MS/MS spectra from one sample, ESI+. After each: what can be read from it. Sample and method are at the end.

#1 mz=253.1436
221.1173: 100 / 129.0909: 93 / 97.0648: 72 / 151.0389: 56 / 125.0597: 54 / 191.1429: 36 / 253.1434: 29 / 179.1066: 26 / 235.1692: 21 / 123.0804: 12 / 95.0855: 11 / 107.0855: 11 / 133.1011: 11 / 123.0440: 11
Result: Ion formula C14H21O4+; adduct and structure open. (p = 1.00). Elutes at 513 s.
Peak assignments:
253.1434 = precursor
221.1173 = C13H17O3+
191.1429 = C13H19O+
179.1066 = C11H15O2+
151.0389 = C8H7O3+
133.1011 = C10H13+
129.0909 = C7H13O2+
125.0597 = C7H9O2+
123.0804 = C8H11O+
123.0440 = C7H7O2+
107.0855 = C8H11+
97.0648 = C6H9O+
95.0855 = C7H11+

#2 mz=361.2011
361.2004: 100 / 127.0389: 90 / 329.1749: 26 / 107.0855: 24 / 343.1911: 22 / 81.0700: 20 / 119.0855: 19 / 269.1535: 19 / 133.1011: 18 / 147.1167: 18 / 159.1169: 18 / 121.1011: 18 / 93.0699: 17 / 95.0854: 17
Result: Ion formula C21H29O5+; adduct and structure open. (p = 1.00). Elutes at 513 s.
Peak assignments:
361.2004 = precursor
343.1911 = C21H27O4+
329.1749 = C20H25O4+
269.1535 = C18H21O2+
159.1169 = C12H15+
147.1167 = C11H15+
133.1011 = C10H13+
127.0389 = C6H7O3+
119.0855 = C9H11+
107.0855 = C8H11+
95.0854 = C7H11+
93.0699 = C7H9+
81.0700 = C6H9+

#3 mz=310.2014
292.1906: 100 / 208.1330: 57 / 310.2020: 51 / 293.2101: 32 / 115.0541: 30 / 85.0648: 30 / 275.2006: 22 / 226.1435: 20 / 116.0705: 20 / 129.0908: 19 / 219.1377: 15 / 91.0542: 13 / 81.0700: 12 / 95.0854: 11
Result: Ion formula C17H28NO4+; adduct and structure open. (p = 0.99). Elutes at 515 s.
Peak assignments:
310.2020 = precursor
292.1906 = C17H26NO3+
226.1435 = C12H20NO3+
219.1377 = C14H19O2+
208.1330 = C12H18NO2+
129.0908 = C7H13O2+
116.0705 = C5H10NO2+
115.0541 = C9H7+
95.0854 = C7H11+
91.0542 = C7H7+
85.0648 = C5H9O+
81.0700 = C6H9+

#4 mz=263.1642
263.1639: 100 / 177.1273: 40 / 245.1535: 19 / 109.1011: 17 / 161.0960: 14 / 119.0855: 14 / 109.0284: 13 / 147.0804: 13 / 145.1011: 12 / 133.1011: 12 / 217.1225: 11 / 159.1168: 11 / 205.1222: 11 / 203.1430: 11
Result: Ion formula C16H23O3+; adduct and structure open. (p = 1.00). Elutes at 516 s.
Peak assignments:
263.1639 = precursor
245.1535 = C16H21O2+
217.1225 = C14H17O2+
205.1222 = C13H17O2+
203.1430 = C14H19O+
177.1273 = C12H17O+
161.0960 = C11H13O+
159.1168 = C12H15+
147.0804 = C10H11O+
145.1011 = C11H13+
133.1011 = C10H13+
119.0855 = C9H11+
109.1011 = C8H13+
109.0284 = C6H5O2+

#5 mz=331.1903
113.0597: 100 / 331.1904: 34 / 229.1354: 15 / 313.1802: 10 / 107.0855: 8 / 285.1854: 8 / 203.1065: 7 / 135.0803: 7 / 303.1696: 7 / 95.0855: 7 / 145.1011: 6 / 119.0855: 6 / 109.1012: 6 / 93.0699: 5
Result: Ion formula C20H27O4+; adduct and structure open. (p = 0.99). Elutes at 517 s.
Peak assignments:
331.1904 = precursor
313.1802 = C20H25O3+
285.1854 = C19H25O2+
203.1065 = C13H15O2+
145.1011 = C11H13+
135.0803 = C9H11O+
119.0855 = C9H11+
113.0597 = C6H9O2+
109.1012 = C8H13+
107.0855 = C8H11+
95.0855 = C7H11+
93.0699 = C7H9+

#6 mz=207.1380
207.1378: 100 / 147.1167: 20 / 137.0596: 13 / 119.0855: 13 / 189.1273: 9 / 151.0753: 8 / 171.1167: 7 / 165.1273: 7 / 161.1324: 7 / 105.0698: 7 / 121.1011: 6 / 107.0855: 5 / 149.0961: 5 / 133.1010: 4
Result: Ion formula C13H19O2+; adduct and structure open. (p = 1.00). Elutes at 518 s.
Peak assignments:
207.1378 = precursor
189.1273 = C13H17O+
171.1167 = C13H15+
165.1273 = C11H17O+
161.1324 = C12H17+
151.0753 = C9H11O2+
149.0961 = C10H13O+
147.1167 = C11H15+
137.0596 = C8H9O2+
133.1010 = C10H13+
119.0855 = C9H11+
107.0855 = C8H11+
105.0698 = C8H9+

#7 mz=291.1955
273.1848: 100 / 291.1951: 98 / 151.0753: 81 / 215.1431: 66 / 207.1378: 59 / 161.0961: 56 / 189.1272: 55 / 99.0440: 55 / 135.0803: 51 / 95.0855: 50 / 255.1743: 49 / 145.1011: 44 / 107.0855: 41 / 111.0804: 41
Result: Ion formula C18H27O3+; adduct and structure open. (p = 0.99). Elutes at 520 s.
Peak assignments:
291.1951 = precursor
273.1848 = C18H25O2+
255.1743 = C18H23O+
215.1431 = C15H19O+
207.1378 = C13H19O2+
189.1272 = C13H17O+
161.0961 = C11H13O+
151.0753 = C9H11O2+
145.1011 = C11H13+
135.0803 = C9H11O+
111.0804 = C7H11O+
107.0855 = C8H11+
99.0440 = C5H7O2+
95.0855 = C7H11+

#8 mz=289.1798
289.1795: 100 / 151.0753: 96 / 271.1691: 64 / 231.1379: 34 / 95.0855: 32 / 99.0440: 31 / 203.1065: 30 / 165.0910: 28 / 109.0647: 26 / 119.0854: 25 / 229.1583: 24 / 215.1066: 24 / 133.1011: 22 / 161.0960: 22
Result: Ion formula C18H25O3+; adduct and structure open. (p = 1.00). Elutes at 520 s.
Peak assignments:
289.1795 = precursor
271.1691 = C18H23O2+
231.1379 = C15H19O2+
229.1583 = C16H21O+
215.1066 = C14H15O2+
203.1065 = C13H15O2+
165.0910 = C10H13O2+
161.0960 = C11H13O+
151.0753 = C9H11O2+
133.1011 = C10H13+
119.0854 = C9H11+
109.0647 = C7H9O+
99.0440 = C5H7O2+
95.0855 = C7H11+

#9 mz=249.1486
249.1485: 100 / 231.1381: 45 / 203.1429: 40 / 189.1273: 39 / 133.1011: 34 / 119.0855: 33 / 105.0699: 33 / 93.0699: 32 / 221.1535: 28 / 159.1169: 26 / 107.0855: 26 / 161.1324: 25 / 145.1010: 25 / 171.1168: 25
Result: Ion formula C15H21O3+; adduct and structure open. (p = 1.00). Elutes at 522 s.
Peak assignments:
249.1485 = precursor
231.1381 = C15H19O2+
221.1535 = C14H21O2+
203.1429 = C14H19O+
189.1273 = C13H17O+
171.1168 = C13H15+
161.1324 = C12H17+
159.1169 = C12H15+
145.1010 = C11H13+
133.1011 = C10H13+
119.0855 = C9H11+
107.0855 = C8H11+
105.0699 = C8H9+
93.0699 = C7H9+

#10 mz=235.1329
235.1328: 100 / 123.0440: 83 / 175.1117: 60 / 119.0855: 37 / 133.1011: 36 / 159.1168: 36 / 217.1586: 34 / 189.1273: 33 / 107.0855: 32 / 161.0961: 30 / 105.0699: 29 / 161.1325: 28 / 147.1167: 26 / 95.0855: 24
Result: Ion formula C14H19O3+; adduct and structure open. (p = 1.00). Elutes at 522 s.
Peak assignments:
235.1328 = precursor
189.1273 = C13H17O+
175.1117 = C12H15O+
161.1325 = C12H17+
161.0961 = C11H13O+
159.1168 = C12H15+
147.1167 = C11H15+
133.1011 = C10H13+
123.0440 = C7H7O2+
119.0855 = C9H11+
107.0855 = C8H11+
105.0699 = C8H9+
95.0855 = C7H11+

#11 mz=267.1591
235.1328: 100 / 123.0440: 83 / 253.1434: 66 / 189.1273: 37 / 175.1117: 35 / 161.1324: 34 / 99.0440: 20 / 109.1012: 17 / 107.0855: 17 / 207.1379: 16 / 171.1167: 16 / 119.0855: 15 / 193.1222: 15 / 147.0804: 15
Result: Ion formula C15H23O4+; adduct and structure open. (p = 1.00). Elutes at 522 s.
Peak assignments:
253.1434 = C14H21O4+
235.1328 = C14H19O3+
207.1379 = C13H19O2+
193.1222 = C12H17O2+
189.1273 = C13H17O+
175.1117 = C12H15O+
171.1167 = C13H15+
161.1324 = C12H17+
147.0804 = C10H11O+
123.0440 = C7H7O2+
119.0855 = C9H11+
109.1012 = C8H13+
107.0855 = C8H11+
99.0440 = C5H7O2+

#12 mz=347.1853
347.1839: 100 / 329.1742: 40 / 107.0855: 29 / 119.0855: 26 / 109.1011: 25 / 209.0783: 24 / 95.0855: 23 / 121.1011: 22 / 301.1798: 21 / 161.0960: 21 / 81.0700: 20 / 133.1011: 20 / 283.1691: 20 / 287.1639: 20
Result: Ion formula C20H27O5+; adduct and structure open. (p = 1.00). Elutes at 523 s.
Peak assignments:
347.1839 = precursor
329.1742 = C20H25O4+
301.1798 = C19H25O3+
287.1639 = C18H23O3+
283.1691 = C19H23O2+
161.0960 = C11H13O+
133.1011 = C10H13+
119.0855 = C9H11+
109.1011 = C8H13+
107.0855 = C8H11+
95.0855 = C7H11+
81.0700 = C6H9+

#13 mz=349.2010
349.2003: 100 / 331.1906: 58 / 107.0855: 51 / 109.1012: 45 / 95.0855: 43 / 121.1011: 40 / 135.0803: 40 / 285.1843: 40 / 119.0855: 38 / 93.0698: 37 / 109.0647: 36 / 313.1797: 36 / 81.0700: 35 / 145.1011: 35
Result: Ion formula probably C20H29O5+. (p = 0.64). Elutes at 523 s.
Peak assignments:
349.2003 = precursor
331.1906 = C20H27O4+
313.1797 = C20H25O3+
285.1843 = C19H25O2+
145.1011 = C11H13+
135.0803 = C9H11O+
119.0855 = C9H11+
109.1012 = C8H13+
109.0647 = C7H9O+
107.0855 = C8H11+
95.0855 = C7H11+
93.0698 = C7H9+
81.0700 = C6H9+

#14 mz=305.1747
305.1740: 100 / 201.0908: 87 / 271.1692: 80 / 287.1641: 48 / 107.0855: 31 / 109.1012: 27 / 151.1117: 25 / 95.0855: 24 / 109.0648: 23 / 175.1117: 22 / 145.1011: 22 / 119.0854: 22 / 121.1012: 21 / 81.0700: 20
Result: Ion formula C18H25O4+; adduct and structure open. (p = 0.99). Elutes at 523 s.
Peak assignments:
305.1740 = precursor
287.1641 = C18H23O3+
201.0908 = C13H13O2+
175.1117 = C12H15O+
151.1117 = C10H15O+
145.1011 = C11H13+
119.0854 = C9H11+
109.1012 = C8H13+
109.0648 = C7H9O+
107.0855 = C8H11+
95.0855 = C7H11+
81.0700 = C6H9+

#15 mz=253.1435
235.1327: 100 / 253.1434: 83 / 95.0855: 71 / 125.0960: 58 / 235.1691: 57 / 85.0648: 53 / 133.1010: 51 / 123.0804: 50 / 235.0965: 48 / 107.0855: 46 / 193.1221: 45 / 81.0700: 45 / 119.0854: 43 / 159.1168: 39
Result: Ion formula C14H21O4+; adduct and structure open. (p = 0.98). Elutes at 524 s.
Peak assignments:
253.1434 = precursor
235.1327 = C14H19O3+
193.1221 = C12H17O2+
159.1168 = C12H15+
133.1010 = C10H13+
125.0960 = C8H13O+
123.0804 = C8H11O+
119.0854 = C9H11+
107.0855 = C8H11+
95.0855 = C7H11+
85.0648 = C5H9O+
81.0700 = C6H9+

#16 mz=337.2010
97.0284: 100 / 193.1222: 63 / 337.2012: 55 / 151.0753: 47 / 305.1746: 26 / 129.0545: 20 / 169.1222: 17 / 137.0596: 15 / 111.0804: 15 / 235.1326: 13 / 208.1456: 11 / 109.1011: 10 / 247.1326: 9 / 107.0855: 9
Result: Ion formula C19H29O5+; adduct and structure open. (p = 0.93). Elutes at 526 s.
Peak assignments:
337.2012 = precursor
305.1746 = C18H25O4+
247.1326 = C15H19O3+
235.1326 = C14H19O3+
208.1456 = C13H20O2+•
193.1222 = C12H17O2+
169.1222 = C10H17O2+
151.0753 = C9H11O2+
137.0596 = C8H9O2+
129.0545 = C6H9O3+
111.0804 = C7H11O+
109.1011 = C8H13+
107.0855 = C8H11+
97.0284 = C5H5O2+

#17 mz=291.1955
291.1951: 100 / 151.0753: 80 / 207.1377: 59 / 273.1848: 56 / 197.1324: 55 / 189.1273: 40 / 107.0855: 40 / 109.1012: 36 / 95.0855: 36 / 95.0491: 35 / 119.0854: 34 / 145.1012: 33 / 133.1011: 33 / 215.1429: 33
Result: Ion formula C18H27O3+; adduct and structure open. (p = 0.99). Elutes at 526 s.
Peak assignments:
291.1951 = precursor
273.1848 = C18H25O2+
215.1429 = C15H19O+
207.1377 = C13H19O2+
197.1324 = C15H17+
189.1273 = C13H17O+
151.0753 = C9H11O2+
145.1012 = C11H13+
133.1011 = C10H13+
119.0854 = C9H11+
109.1012 = C8H13+
107.0855 = C8H11+
95.0855 = C7H11+
95.0491 = C6H7O+

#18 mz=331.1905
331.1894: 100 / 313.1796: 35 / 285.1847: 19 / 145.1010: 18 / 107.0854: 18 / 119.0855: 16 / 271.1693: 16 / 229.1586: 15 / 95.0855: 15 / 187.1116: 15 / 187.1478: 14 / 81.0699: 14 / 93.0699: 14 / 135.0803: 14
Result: Ion formula C20H27O4+; adduct and structure open. (p = 1.00). Elutes at 526 s.
Peak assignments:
331.1894 = precursor
313.1796 = C20H25O3+
285.1847 = C19H25O2+
271.1693 = C18H23O2+
229.1586 = C16H21O+
187.1478 = C14H19+
187.1116 = C13H15O+
145.1010 = C11H13+
135.0803 = C9H11O+
119.0855 = C9H11+
107.0854 = C8H11+
95.0855 = C7H11+
93.0699 = C7H9+
81.0699 = C6H9+

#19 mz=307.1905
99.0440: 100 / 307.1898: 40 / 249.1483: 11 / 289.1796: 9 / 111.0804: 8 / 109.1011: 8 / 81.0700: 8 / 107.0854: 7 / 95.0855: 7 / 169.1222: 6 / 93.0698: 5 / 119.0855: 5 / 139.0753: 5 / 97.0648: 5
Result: Ion formula C18H27O4+; adduct and structure open. (p = 1.00). Elutes at 527 s.
Peak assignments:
307.1898 = precursor
289.1796 = C18H25O3+
249.1483 = C15H21O3+
169.1222 = C10H17O2+
139.0753 = C8H11O2+
119.0855 = C9H11+
111.0804 = C7H11O+
109.1011 = C8H13+
107.0854 = C8H11+
99.0440 = C5H7O2+
97.0648 = C6H9O+
95.0855 = C7H11+
93.0698 = C7H9+
81.0700 = C6H9+

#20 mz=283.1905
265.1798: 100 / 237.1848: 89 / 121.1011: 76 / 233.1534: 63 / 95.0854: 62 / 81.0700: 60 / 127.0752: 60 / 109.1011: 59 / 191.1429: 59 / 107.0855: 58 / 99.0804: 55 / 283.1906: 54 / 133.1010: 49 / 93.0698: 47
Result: C16H27O4+; most likely C16H26O4 as [M+H]+. No structure assigned. (p = 0.87). Elutes at 527 s.
Peak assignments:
283.1906 = precursor
265.1798 = C16H25O3+
237.1848 = C15H25O2+
233.1534 = C15H21O2+
191.1429 = C13H19O+
133.1010 = C10H13+
127.0752 = C7H11O2+
109.1011 = C8H13+
107.0855 = C8H11+
99.0804 = C6H11O+
95.0854 = C7H11+
93.0698 = C7H9+
81.0700 = C6H9+
Candidates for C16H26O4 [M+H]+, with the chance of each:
CC1CCC2C(C)C(C)OC3OC4(C)CCC1C32OO4: 0.19
COC(C(C)C=O)C(C)C=C(C)C1OC(=O)CCC1C: 0.04
none of these: 0.77

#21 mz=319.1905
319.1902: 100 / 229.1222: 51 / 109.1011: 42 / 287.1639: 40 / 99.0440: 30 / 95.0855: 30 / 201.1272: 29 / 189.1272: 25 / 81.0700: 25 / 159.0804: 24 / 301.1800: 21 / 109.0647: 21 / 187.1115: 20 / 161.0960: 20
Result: Ion formula C19H27O4+; adduct and structure open. (p = 0.99). Elutes at 528 s.
Peak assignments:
319.1902 = precursor
301.1800 = C19H25O3+
287.1639 = C18H23O3+
229.1222 = C15H17O2+
201.1272 = C14H17O+
189.1272 = C13H17O+
187.1115 = C13H15O+
161.0960 = C11H13O+
159.0804 = C11H11O+
109.1011 = C8H13+
109.0647 = C7H9O+
99.0440 = C5H7O2+
95.0855 = C7H11+
81.0700 = C6H9+

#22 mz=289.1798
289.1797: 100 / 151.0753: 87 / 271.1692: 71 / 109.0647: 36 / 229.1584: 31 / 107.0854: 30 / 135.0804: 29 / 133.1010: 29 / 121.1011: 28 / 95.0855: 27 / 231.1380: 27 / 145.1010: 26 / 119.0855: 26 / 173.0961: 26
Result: Ion formula C18H25O3+; adduct and structure open. (p = 1.00). Elutes at 528 s.
Peak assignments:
289.1797 = precursor
271.1692 = C18H23O2+
231.1380 = C15H19O2+
229.1584 = C16H21O+
173.0961 = C12H13O+
151.0753 = C9H11O2+
145.1010 = C11H13+
135.0804 = C9H11O+
133.1010 = C10H13+
119.0855 = C9H11+
109.0647 = C7H9O+
107.0854 = C8H11+
95.0855 = C7H11+

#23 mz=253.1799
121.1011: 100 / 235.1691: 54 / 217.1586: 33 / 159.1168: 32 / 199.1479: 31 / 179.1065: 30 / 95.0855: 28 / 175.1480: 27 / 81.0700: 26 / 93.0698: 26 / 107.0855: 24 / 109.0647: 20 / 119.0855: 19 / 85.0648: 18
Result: C15H25O3+; most likely C15H24O3 as [M+H]+. No structure assigned. (p = 0.93). Elutes at 529 s.
Peak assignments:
235.1691 = C15H23O2+
217.1586 = C15H21O+
199.1479 = C15H19+
179.1065 = C11H15O2+
175.1480 = C13H19+
159.1168 = C12H15+
119.0855 = C9H11+
109.0647 = C7H9O+
107.0855 = C8H11+
95.0855 = C7H11+
93.0698 = C7H9+
85.0648 = C5H9O+
81.0700 = C6H9+

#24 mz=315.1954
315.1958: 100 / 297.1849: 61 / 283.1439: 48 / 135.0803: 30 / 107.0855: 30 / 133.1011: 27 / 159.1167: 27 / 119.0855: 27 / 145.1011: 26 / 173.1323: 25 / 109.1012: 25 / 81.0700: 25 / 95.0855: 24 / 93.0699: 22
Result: Ion formula C20H27O3+; adduct and structure open. (p = 1.00). Elutes at 529 s.
Peak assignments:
315.1958 = precursor
297.1849 = C20H25O2+
173.1323 = C13H17+
159.1167 = C12H15+
145.1011 = C11H13+
135.0803 = C9H11O+
133.1011 = C10H13+
119.0855 = C9H11+
109.1012 = C8H13+
107.0855 = C8H11+
95.0855 = C7H11+
93.0699 = C7H9+
81.0700 = C6H9+

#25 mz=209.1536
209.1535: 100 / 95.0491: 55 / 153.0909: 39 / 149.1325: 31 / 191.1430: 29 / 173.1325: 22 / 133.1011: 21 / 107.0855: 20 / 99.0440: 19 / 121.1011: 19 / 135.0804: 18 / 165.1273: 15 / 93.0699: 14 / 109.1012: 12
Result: Ion formula C13H21O2+; adduct and structure open. (p = 1.00). Elutes at 530 s.
Peak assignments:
209.1535 = precursor
191.1430 = C13H19O+
173.1325 = C13H17+
165.1273 = C11H17O+
153.0909 = C9H13O2+
149.1325 = C11H17+
135.0804 = C9H11O+
133.1011 = C10H13+
109.1012 = C8H13+
107.0855 = C8H11+
99.0440 = C5H7O2+
95.0491 = C6H7O+
93.0699 = C7H9+

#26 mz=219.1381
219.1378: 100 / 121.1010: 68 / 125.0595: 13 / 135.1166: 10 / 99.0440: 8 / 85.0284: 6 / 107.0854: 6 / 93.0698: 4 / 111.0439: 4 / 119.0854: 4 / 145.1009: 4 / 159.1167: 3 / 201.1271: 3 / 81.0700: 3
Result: Ion formula C14H19O2+; adduct and structure open. Possibly formed in the source. (p = 1.00). Elutes at 531 s.
Peak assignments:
219.1378 = precursor
201.1271 = C14H17O+
159.1167 = C12H15+
145.1009 = C11H13+
135.1166 = C10H15+
125.0595 = C7H9O2+
119.0854 = C9H11+
111.0439 = C6H7O2+
107.0854 = C8H11+
99.0440 = C5H7O2+
93.0698 = C7H9+
85.0284 = C4H5O2+
81.0700 = C6H9+

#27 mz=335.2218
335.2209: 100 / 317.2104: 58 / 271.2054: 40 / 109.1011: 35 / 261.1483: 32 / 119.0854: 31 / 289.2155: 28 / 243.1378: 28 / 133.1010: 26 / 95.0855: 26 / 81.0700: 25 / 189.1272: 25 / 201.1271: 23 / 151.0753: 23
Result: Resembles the [M+H]+ spectrum of 6-Oxocativic acid (CC1=CC(=O)C2C(C)(C)CCCC2(C)C1CCC(C)CC(=O)O, m/z 321.2424); the precursor differs by +O -H2. (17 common, 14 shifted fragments) That gives C20H30O4 ([M+H]+). Treat the relationship as a lead only. Elutes at 531 s.
Peak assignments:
335.2209 = precursor
317.2104 = C20H29O3+
289.2155 = C19H29O2+
271.2054 = C19H27O+
261.1483 = C16H21O3+
201.1271 = C14H17O+
189.1272 = C13H17O+
151.0753 = C9H11O2+
133.1010 = C10H13+
119.0854 = C9H11+
109.1011 = C8H13+
95.0855 = C7H11+
81.0700 = C6H9+

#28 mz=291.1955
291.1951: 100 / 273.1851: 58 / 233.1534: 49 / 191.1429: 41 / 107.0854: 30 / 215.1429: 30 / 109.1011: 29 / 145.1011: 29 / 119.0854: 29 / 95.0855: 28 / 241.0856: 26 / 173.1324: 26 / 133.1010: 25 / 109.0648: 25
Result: Ion formula C18H27O3+; adduct and structure open. (p = 1.00). Elutes at 533 s.
Peak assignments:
291.1951 = precursor
273.1851 = C18H25O2+
233.1534 = C15H21O2+
215.1429 = C15H19O+
191.1429 = C13H19O+
173.1324 = C13H17+
145.1011 = C11H13+
133.1010 = C10H13+
119.0854 = C9H11+
109.1011 = C8H13+
109.0648 = C7H9O+
107.0854 = C8H11+
95.0855 = C7H11+

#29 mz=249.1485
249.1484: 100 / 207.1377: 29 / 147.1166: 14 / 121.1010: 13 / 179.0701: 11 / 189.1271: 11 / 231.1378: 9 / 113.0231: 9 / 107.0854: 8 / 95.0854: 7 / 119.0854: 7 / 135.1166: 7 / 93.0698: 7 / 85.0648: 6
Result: C15H21O3+; most likely C15H20O3 as [M+H]+. No structure assigned. (p = 0.77). Elutes at 533 s.
Peak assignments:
249.1484 = precursor
231.1378 = C15H19O2+
207.1377 = C13H19O2+
189.1271 = C13H17O+
179.0701 = C10H11O3+
147.1166 = C11H15+
135.1166 = C10H15+
119.0854 = C9H11+
113.0231 = C5H5O3+
107.0854 = C8H11+
95.0854 = C7H11+
93.0698 = C7H9+
85.0648 = C5H9O+

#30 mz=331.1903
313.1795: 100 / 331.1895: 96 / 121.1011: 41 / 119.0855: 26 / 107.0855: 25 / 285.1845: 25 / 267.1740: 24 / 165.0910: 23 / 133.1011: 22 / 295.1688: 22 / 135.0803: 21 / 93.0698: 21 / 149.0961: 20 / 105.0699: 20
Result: Ion formula C20H27O4+; adduct and structure open. (p = 1.00). Elutes at 534 s.
Peak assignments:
331.1895 = precursor
313.1795 = C20H25O3+
295.1688 = C20H23O2+
285.1845 = C19H25O2+
267.1740 = C19H23O+
165.0910 = C10H13O2+
149.0961 = C10H13O+
135.0803 = C9H11O+
133.1011 = C10H13+
119.0855 = C9H11+
107.0855 = C8H11+
105.0699 = C8H9+
93.0698 = C7H9+

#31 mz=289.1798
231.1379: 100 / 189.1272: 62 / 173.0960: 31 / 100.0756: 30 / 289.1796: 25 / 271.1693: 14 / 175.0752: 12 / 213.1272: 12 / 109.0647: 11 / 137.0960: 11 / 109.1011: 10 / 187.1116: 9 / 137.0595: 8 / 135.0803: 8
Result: Ion formula C18H25O3+; adduct and structure open. Class: Prenol lipids. (p = 1.00). Elutes at 535 s.
Peak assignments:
289.1796 = precursor
271.1693 = C18H23O2+
231.1379 = C15H19O2+
213.1272 = C15H17O+
189.1272 = C13H17O+
187.1116 = C13H15O+
175.0752 = C11H11O2+
173.0960 = C12H13O+
137.0960 = C9H13O+
137.0595 = C8H9O2+
135.0803 = C9H11O+
109.1011 = C8H13+
109.0647 = C7H9O+

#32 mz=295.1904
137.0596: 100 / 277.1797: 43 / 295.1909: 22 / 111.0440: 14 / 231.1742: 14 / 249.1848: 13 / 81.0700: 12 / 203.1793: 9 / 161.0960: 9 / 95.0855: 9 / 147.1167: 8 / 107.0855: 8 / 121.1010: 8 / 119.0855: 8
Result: C17H27O4+; most likely C17H26O4 as [M+H]+. No structure assigned. (p = 0.84). Elutes at 536 s.
Peak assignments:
295.1909 = precursor
277.1797 = C17H25O3+
249.1848 = C16H25O2+
231.1742 = C16H23O+
203.1793 = C15H23+
161.0960 = C11H13O+
147.1167 = C11H15+
137.0596 = C8H9O2+
119.0855 = C9H11+
111.0440 = C6H7O2+
107.0855 = C8H11+
95.0855 = C7H11+
81.0700 = C6H9+

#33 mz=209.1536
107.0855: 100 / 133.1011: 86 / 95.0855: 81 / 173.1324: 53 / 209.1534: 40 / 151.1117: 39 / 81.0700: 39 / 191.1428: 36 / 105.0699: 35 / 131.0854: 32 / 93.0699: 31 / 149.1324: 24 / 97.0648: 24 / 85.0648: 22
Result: Ion formula C13H21O2+; adduct and structure open. (p = 1.00). Elutes at 536 s.
Peak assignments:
209.1534 = precursor
191.1428 = C13H19O+
173.1324 = C13H17+
151.1117 = C10H15O+
149.1324 = C11H17+
133.1011 = C10H13+
131.0854 = C10H11+
107.0855 = C8H11+
105.0699 = C8H9+
97.0648 = C6H9O+
95.0855 = C7H11+
93.0699 = C7H9+
85.0648 = C5H9O+
81.0700 = C6H9+

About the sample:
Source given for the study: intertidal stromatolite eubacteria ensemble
Instrument: Q Exactive
Preparation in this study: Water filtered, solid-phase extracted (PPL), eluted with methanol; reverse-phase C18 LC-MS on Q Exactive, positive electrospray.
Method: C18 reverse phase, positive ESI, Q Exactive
Material: pool water (dissolved organic matter)
Extract: methanol (100%)
Site: S10
Setting: stromatolite barrage pool
Project: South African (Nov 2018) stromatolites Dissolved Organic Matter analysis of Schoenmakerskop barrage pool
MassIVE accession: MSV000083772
